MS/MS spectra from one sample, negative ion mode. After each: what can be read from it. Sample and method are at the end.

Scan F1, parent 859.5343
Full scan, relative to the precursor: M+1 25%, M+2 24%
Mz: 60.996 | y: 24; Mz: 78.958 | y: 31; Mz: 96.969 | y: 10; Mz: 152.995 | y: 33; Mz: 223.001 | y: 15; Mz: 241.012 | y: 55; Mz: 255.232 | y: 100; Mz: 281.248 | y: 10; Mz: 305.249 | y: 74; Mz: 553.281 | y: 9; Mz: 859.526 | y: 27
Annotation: Fragments are those of a phosphatidylinositol. Mass fits PI 16:0_20:3, C45H81O13P, as [M-H]-. RT = 9.5 min.
Peaks:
  96.969: H2O4P-
  241.012: C6H10O8P-
  305.249: C20H33O2-
  553.281: C25H46O11P-

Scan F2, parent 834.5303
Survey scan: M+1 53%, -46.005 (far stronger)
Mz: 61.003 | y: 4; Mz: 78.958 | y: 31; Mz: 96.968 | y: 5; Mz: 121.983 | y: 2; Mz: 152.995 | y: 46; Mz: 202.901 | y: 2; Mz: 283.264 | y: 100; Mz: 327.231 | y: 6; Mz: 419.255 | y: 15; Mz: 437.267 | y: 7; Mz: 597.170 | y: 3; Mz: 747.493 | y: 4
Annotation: The ion is C46H77NO10P-. Likely class: Glycerophospholipids. This ion alone may not settle the call. Confidence 0.94. RT = 9.7 min.
Peaks:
  283.264: C18H35O2-
  327.231: C15H36O5P-
  437.267: C21H42O7P-

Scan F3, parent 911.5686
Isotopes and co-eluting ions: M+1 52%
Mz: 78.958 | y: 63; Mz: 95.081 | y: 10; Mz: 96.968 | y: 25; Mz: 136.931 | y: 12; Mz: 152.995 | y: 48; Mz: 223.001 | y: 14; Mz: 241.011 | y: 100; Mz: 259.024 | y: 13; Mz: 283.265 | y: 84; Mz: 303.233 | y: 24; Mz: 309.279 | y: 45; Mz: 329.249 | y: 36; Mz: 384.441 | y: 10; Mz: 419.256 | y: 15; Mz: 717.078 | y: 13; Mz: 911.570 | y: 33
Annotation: [M-H]- of PI 40:5, C49H85O13P (rule-based lipid annotation). RT = 9.8 min.
Peaks:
  259.024: C6H12O9P-
  283.265: C18H35O2-
  303.233: C20H31O2-
  329.249: C22H33O2-
  911.570: precursor

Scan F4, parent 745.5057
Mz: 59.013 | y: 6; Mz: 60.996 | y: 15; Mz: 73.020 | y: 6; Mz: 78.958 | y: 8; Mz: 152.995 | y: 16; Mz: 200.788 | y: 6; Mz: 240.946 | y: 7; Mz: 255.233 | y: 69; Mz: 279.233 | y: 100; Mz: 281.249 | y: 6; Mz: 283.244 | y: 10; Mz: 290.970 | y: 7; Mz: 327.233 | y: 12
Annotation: Lipid: PG 16:0_18:2 (C40H75O10P, [M-H]-). Chain lengths come from the fragments; sn-positions and double-bond positions are open. RT = 9.5 min.
Peaks:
  255.233: C16H31O2-
  279.233: C18H31O2-
  281.249: C18H33O2-
  283.244: C21H31-

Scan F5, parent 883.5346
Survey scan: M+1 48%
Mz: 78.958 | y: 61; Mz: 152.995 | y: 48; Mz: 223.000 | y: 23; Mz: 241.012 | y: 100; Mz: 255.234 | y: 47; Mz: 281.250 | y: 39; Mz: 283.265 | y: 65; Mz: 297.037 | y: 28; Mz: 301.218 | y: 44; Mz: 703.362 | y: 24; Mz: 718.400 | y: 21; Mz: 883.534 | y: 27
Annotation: Fragments are those of a phosphatidylinositol. Mass fits PI 18:0_20:5, C47H81O13P, as [M-H]-. RT = 9.4 min.
Peaks:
  241.012: C6H10O8P-
  255.234: C16H31O2-
  281.250: C18H33O2-
  283.265: C18H35O2-
  301.218: C20H29O2-
  883.534: precursor

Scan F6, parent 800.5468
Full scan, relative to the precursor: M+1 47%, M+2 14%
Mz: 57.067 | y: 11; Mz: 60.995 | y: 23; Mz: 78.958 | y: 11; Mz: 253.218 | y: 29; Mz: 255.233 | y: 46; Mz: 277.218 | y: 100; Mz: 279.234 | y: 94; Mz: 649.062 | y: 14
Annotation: Likely formula C42H78NO8P ([M+HCOO]-, ion C43H79NO10P-). Likely class: Glycerophospholipids. Confidence 0.91. RT = 9.3 min.
Peaks:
  253.218: C16H29O2-
  277.218: C18H29O2-
  279.234: C18H31O2-

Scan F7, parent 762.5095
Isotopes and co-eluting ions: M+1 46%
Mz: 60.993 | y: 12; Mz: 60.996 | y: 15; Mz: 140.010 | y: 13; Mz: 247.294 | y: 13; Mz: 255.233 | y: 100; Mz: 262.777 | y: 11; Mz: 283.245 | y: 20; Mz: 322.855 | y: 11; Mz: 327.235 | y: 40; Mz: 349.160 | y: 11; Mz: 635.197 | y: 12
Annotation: [M-H]- of PE 38:6, C43H74NO8P. Confidence 0.94. RT = 9.9 min.
Peaks:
  60.993: CHO3-
  255.233: C16H31O2-
  283.245: C21H31-
  327.235: C22H31O2-
  349.160: C26H21O-

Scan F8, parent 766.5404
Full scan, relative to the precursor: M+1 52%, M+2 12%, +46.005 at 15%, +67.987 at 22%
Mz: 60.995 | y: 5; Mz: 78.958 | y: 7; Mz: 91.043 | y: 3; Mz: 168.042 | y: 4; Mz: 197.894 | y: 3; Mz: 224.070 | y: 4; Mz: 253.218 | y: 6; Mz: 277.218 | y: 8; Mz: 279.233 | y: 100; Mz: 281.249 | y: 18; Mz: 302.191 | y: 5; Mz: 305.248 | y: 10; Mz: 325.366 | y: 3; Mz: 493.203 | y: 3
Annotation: Likely formula C43H78NO8P ([M-H]-, ion C43H77NO8P-). Confidence 0.97. RT = 9.4 min.
Structure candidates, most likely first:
  CCCCCC=CCC=CCCCCCCCC(=O)OCC(COP(=O)(O)OCCN(C)C)OC(=O)CCCCCCCC=CCC=CCCCCC as [M-H]- 30%
  CCCCCC=CCC=CCCCCCCCC(=O)OCC(OC(=O)CCCCCCCC=CCC=CCCCCC)OP(=O)(O)OCC[N+](C)(C)C as [M-H]- 14%
  other 56%
Peaks:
  224.070: C7H15NO5P-
  253.218: C16H29O2-
  277.218: C18H29O2-
  279.233: C18H31O2-
  281.249: C18H33O2-

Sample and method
Organism or sample type: Mus musculus
Mass spectrometer: Thermo Q Exactive HF-X Orbitrap
Sample metadata: genotype: p53 K316P mutant; material: liver; extract: water/methanol/MTBE liquid-liquid partition; method: reversed phase C18 lipidomics, positive/negative switching; strain: C57BL/6J; experimental factor(s): p53 K316P m/m
Dataset: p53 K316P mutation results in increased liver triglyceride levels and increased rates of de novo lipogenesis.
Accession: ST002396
